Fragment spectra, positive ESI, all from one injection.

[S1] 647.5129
184.0735 (1.000) <C5H15NO4P+> / 323.1891 (0.032) / 399.3208 (0.033) / 604.6946 (0.030) / 634.3770 (0.034)
Identity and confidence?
Fragments are those of a sphingomyelin. Mass fits SM 30:1;O2, C35H71N2O6P, as [M+H]+.

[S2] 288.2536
70.0653 (0.018) <C4H8N+> / 72.9725 (0.013) / 88.0759 (0.494) <C4H10NO+> / 106.0864 (1.000) <C4H12NO2+> / 125.1382 (0.011) / 153.0462 (0.011) / 194.1885 (0.012) / 227.2008 (0.238) <C14H27O2+> / 270.2431 (0.046) <C16H32NO2+> / 288.2533 (0.313) <C16H34NO3+ (precursor)>
Annotation?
[M+H]+, C16H33NO3, CCCCCCCCCCCC(=O)N(CCO)CCO, Lauryl diethanolamide [level 2] Chain isomers are possible.

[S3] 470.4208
88.0760 (0.025) / 111.0911 (0.023) / 149.1260 (0.021) / 185.0785 (0.023) / 227.2010 (0.034) / 270.2426 (1.000) <C16H32NO2+> / 288.2539 (0.093) <C16H34NO3+>
What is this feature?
The ion is C28H56NO4+. Class: Fatty Acyls. (p = 1.00).

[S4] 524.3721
86.0965 (0.042) <C5H12N+> / 104.1071 (0.894) <C5H14NO+> / 184.0735 (1.000) <C5H15NO4P+> / 341.3043 (0.015) / 506.3595 (0.149) <C26H53NO6P+> / 524.3718 (0.484) <C26H55NO7P+ (precursor)>
Which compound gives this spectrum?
Lipid: LPC 18:0 (C26H54NO7P, [M+H]+). Branching and the place of the chain on the backbone are not determined.

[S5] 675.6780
59.0495 (0.208) <C3H7O+> / 95.0856 (0.057) <C7H11+> / 163.1488 (0.058) <C12H19+> / 184.0738 (0.271) / 186.0781 (0.055) / 303.3075 (0.093) / 321.3156 (0.196) <C22H41O+> / 338.3417 (1.000) <C22H44NO+> / 348.1393 (0.055) / 543.3360 (0.054)
What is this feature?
The ion is C44H87N2O2+. (p = 0.98).

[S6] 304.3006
58.0654 (0.018) <C3H8N+> / 91.0542 (0.083) <C7H7+> / 212.2374 (0.069) <C14H30N+> / 304.3002 (1.000) <C21H38N+ (precursor)>
What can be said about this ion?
[M]+ of C21H38N: Benzododecinium, CCCCCCCCCCCC[N+](C)(C)Cc1ccccc1, or an isomer much like it. (p = 0.97).
Ranked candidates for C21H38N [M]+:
- Benzododecinium, CCCCCCCCCCCC[N+](C)(C)Cc1ccccc1, p=0.97
- not listed, p=0.03

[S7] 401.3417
81.0700 (0.017) <C6H9+> / 83.0853 (0.008) <C6H11+> / 95.0856 (0.012) <C7H11+> / 145.1014 (0.010) <C11H13+> / 175.1124 (0.017) <C12H15O+> / 262.0200 (0.008) / 302.9471 (0.010) / 365.3201 (0.048) <C27H41+> / 383.3303 (0.077) <C27H43O+> / 401.3416 (1.000) <C27H45O2+ (precursor)>
Annotation?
The ion is C27H45O2+. (p = 1.00).

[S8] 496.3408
60.0810 (0.012) / 86.0966 (0.045) <C5H12N+> / 104.1071 (0.899) <C5H14NO+> / 184.0735 (1.000) <C5H15NO4P+> / 258.1100 (0.016) / 313.2735 (0.026) / 380.8212 (0.018) / 398.8312 (0.017) / 478.3294 (0.137) <C24H49NO6P+> / 496.3403 (0.413) <C24H51NO7P+ (precursor)>
What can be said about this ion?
lysophosphatidylcholine; LPC 16:0; C24H50NO7P; [M+H]+.

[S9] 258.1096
60.0809 (0.012) <C3H10N+> / 86.0962 (0.028) <C5H12N+> / 104.1067 (1.000) <C5H14NO+> / 124.9995 (0.038) <C2H6O4P+> / 184.0729 (0.038) <C5H15NO4P+> / 258.1093 (0.306) <C8H21NO6P+ (precursor)>
Best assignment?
Level 2: Glycero-3-phosphocholine | C8H20NO6P | [M+H]+ | C[N+](C)(C)CCOP(=O)([O-])OCC(O)CO.

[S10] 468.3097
86.0967 (0.023) / 89.0598 (0.146) <C4H9O2+> / 104.1072 (0.371) <C5H14NO+> / 117.0099 (0.019) / 133.0863 (0.103) <C6H13O3+> / 177.1119 (0.031) / 184.0735 (1.000) <C5H15NO4P+> / 283.1752 (0.092) / 450.2973 (0.093) <C22H45NO6P+> / 468.3073 (0.163) <C22H47NO7P+ (precursor)>
What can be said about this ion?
Level 3: LPC 14:0 | C22H46NO7P | [M+H]+. The spectrum gives chain length, not branching or attachment site.

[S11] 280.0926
86.0965 (0.078) <C5H12N+> / 104.1071 (0.564) <C5H14NO+ choline> / 221.0188 (1.000) <C5H11NaO6P+ from *CCOP(=O)([O-])OCC(O)CO> / 280.0923 (0.661) <C8H20NNaO6P+ (precursor)>
Which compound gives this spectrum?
C8H20NO6P, seen as [M+Na]+; assigned to Glycero-3-phosphocholine, C[N+](C)(C)CCOP(=O)([O-])OCC(O)CO. (p = 0.98).
Ranked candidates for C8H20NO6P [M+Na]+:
- Glycero-3-phosphocholine, C[N+](C)(C)CCOP(=O)([O-])OCC(O)CO, p=0.98
- not listed, p=0.02

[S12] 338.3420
57.0703 (0.134) <C4H9+> / 69.0701 (0.153) <C5H9+> / 83.0856 (0.227) <C6H11+> / 95.0856 (0.162) <C7H11+> / 97.1013 (0.262) <C7H13+> / 111.1170 (0.171) <C8H15+> / 135.1169 (0.150) <C10H15+> / 303.3048 (0.295) <C22H39+> / 321.3153 (0.391) <C22H41O+> / 338.3419 (1.000) <C22H44NO+ (precursor)>
What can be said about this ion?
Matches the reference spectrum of FA 22:1 amide: C22H43NO, ion [M+H]+.

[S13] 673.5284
59.0496 (0.026) / 86.0965 (0.015) / 109.9127 (0.010) / 184.0735 (1.000) <C5H15NO4P+> / 207.0990 (0.018) / 283.1514 (0.014) / 625.0481 (0.012)
What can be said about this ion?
SM 32:2;O2, C37H73N2O6P, [M+H]+; sphingomyelin by its class-specific fragments. Sum composition; the individual chains are not resolved.

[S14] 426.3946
57.0701 (0.046) <C4H9+> / 71.0859 (0.061) <C5H11+> / 85.1013 (0.114) <C6H13+> / 138.1277 (0.099) <C9H16N+> / 166.1229 (0.572) <C10H16NO+> / 184.1331 (0.950) <C10H18NO2+> / 240.2669 (0.071) / 242.2843 (0.189) <C16H36N+> / 298.1820 (0.050) / 408.3835 (1.000) <C26H50NO2+>
What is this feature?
C26H52NO3+; most likely C26H51NO3 as [M+H]+. No structure assigned. Class: Fatty Acyls. (p = 0.92).
Ranked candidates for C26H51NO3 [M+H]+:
- CCCCCCCCCCCCCCCCNC(=O)CCCCCCCCC(=O)O (in silico), p=0.20
- not listed, p=0.80

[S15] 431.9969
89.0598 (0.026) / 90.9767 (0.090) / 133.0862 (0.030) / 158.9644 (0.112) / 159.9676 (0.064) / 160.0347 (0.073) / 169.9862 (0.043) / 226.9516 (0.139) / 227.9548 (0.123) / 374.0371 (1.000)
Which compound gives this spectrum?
Unassigned.

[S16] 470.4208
88.1128 (0.023) / 104.1418 (0.018) / 158.0678 (0.023) / 270.2429 (1.000) <C16H32NO2+> / 288.2523 (0.103) <C16H34NO3+>
What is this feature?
The ion is C28H56NO4+. (p = 0.99).

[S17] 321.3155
69.0702 (0.073) <C5H9+> / 81.0699 (0.079) <C6H9+> / 83.0856 (0.083) <C6H11+> / 95.0855 (0.072) <C7H11+> / 97.1014 (0.286) <C7H13+> / 109.1017 (0.102) <C8H13+> / 123.1167 (0.084) <C9H15+> / 135.1169 (0.123) <C10H15+> / 303.3050 (0.308) <C22H39+> / 321.3156 (1.000) <C22H41O+ (precursor)>
Which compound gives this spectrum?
The ion is C22H41O+. (p = 1.00).

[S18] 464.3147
77.9493 (0.079) / 84.0811 (0.071) <C5H10N+> / 87.9237 (0.080) / 153.9647 (0.083) / 292.2998 (1.000) <C20H38N+> / 310.3110 (0.418) <C20H40NO+> / 440.4387 (0.091) / 442.0821 (0.098) / 446.3040 (0.667) <C23H45NO5P+> / 464.3136 (0.833) <C23H47NO6P+ (precursor)>
Best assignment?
Lipid LPE O-18:2 (C23H46NO6P, [M+H]+); chains and positions are not fixed. (p = 0.92).

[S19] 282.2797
51.9352 (0.013) / 57.0702 (0.014) <C4H9+> / 69.0702 (0.020) <C5H9+> / 83.0854 (0.015) <C6H11+> / 135.1178 (0.019) <C10H15+> / 243.1160 (0.019) / 247.2404 (0.018) / 252.2691 (0.100) <C17H34N+> / 264.2693 (0.065) <C18H34N+> / 282.2795 (1.000) <C18H36NO+ (precursor)>
Identity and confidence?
The ion is C18H36NO+. (p = 1.00).

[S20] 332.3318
58.0653 (0.018) <C3H8N+> / 91.0542 (0.062) <C7H7+> / 240.2691 (0.073) <C16H34N+> / 252.9186 (0.028) / 332.3315 (1.000) <C23H42N+ (precursor)>
What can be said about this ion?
[M]+ of C23H42N: Benzyl-dimethyl-tetradecylammonium, CCCCCCCCCCCCCC[N+](C)(C)Cc1ccccc1, or an isomer much like it. (p = 0.95).
Ranked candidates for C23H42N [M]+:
- Benzyl-dimethyl-tetradecylammonium, CCCCCCCCCCCCCC[N+](C)(C)Cc1ccccc1, p=0.95
- not listed, p=0.05

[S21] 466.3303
51.9363 (0.037) / 62.0262 (0.041) / 155.0102 (0.067) <C3H8O5P+> / 294.3154 (1.000) <C20H40N+> / 312.3268 (0.626) <C20H42NO+> / 328.3830 (0.046) / 392.2907 (0.086) / 448.3190 (0.529) <C23H47NO5P+> / 466.3290 (0.493) <C23H49NO6P+ (precursor)>
Which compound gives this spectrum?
C23H49NO6P+; most likely C23H48NO6P as [M+H]+. No structure assigned. Class: Glycerophospholipids. (p = 0.98).

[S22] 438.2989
89.0597 (0.042) / 155.0109 (0.061) <C3H8O5P+> / 239.1500 (0.058) / 266.2842 (1.000) <C18H36N+> / 284.2951 (0.623) <C18H38NO+> / 340.8672 (0.237) / 358.8773 (0.164) / 364.2630 (0.202) <C18H39NO4P+> / 420.2890 (0.460) <C21H43NO5P+> / 438.2978 (0.564) <C21H45NO6P+ (precursor)>
Annotation?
[M+H]+ of C21H44NO6P. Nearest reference: LPE O-16:1; the fit is partial.

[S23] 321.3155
69.0700 (0.072) <C5H9+> / 81.0700 (0.124) <C6H9+> / 83.0857 (0.074) <C6H11+> / 95.0858 (0.150) <C7H11+> / 97.1014 (0.187) <C7H13+> / 109.1017 (0.122) <C8H13+> / 111.1170 (0.070) <C8H15+> / 123.1169 (0.134) <C9H15+> / 303.3044 (0.252) <C22H39+> / 321.3153 (1.000) <C22H41O+ (precursor)>
Identity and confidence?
The ion is C22H41O+. (p = 0.99).

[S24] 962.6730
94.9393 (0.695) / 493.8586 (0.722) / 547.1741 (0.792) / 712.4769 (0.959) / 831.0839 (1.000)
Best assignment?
No annotation.

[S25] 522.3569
60.0811 (0.014) / 86.0966 (0.046) <C5H12N+> / 104.1071 (0.864) <C5H14NO+> / 184.0735 (1.000) <C5H15NO4P+> / 258.1101 (0.016) / 339.2899 (0.015) / 504.3455 (0.151) <C26H51NO6P+> / 522.3560 (0.410) <C26H53NO7P+ (precursor)>
Best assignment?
Level 3: LPC 18:1 | C26H52NO7P | [M+H]+.

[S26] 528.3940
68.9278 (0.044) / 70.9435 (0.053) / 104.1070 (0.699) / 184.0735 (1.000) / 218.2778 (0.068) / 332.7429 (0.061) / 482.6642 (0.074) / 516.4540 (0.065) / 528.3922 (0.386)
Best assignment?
No annotation.

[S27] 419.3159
57.0703 (0.311) <C4H9+> / 71.0858 (0.875) <C5H11+> / 85.1013 (0.523) <C6H13+> / 127.1480 (0.051) <C9H19+> / 149.0235 (1.000) <C8H5O3+> / 167.0345 (0.040) / 209.0815 (0.011)
What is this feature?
Formula only (level 4): ion C26H43O4+; adduct uncertain.

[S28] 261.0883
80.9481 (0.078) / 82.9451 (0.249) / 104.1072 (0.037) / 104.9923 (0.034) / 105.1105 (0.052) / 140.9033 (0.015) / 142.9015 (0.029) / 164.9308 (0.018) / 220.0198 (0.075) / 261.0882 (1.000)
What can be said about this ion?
No annotation.

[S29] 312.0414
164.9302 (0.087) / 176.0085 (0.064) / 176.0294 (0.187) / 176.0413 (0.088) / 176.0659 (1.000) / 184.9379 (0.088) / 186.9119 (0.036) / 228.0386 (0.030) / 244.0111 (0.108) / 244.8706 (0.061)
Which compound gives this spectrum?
Not annotated.

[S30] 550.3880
104.1070 (0.820) <C5H14NO+> / 145.1519 (0.050) / 184.0735 (1.000) <C5H15NO4P+> / 198.0423 (0.044) / 532.3775 (0.074) <C28H55NO6P+> / 550.3855 (0.519) <C28H57NO7P+ (precursor)>
Identity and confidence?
Fragments are those of a lysophosphatidylcholine. Mass fits LPC 20:1, C28H56NO7P, as [M+H]+.

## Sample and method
Organism or sample type: Homo sapiens
MS platform: Thermo Q Exactive Orbitrap
Material: prostate cancer cells
Genotype: wild type control
Extract: butanol-methanol 1:1
Strain: 22Rv1
This injection: chromatography: Reversed phase; Acquity CSH C18 (100 x 2.1mm, 1.7um); condition: 22rv1_CTL
Dataset: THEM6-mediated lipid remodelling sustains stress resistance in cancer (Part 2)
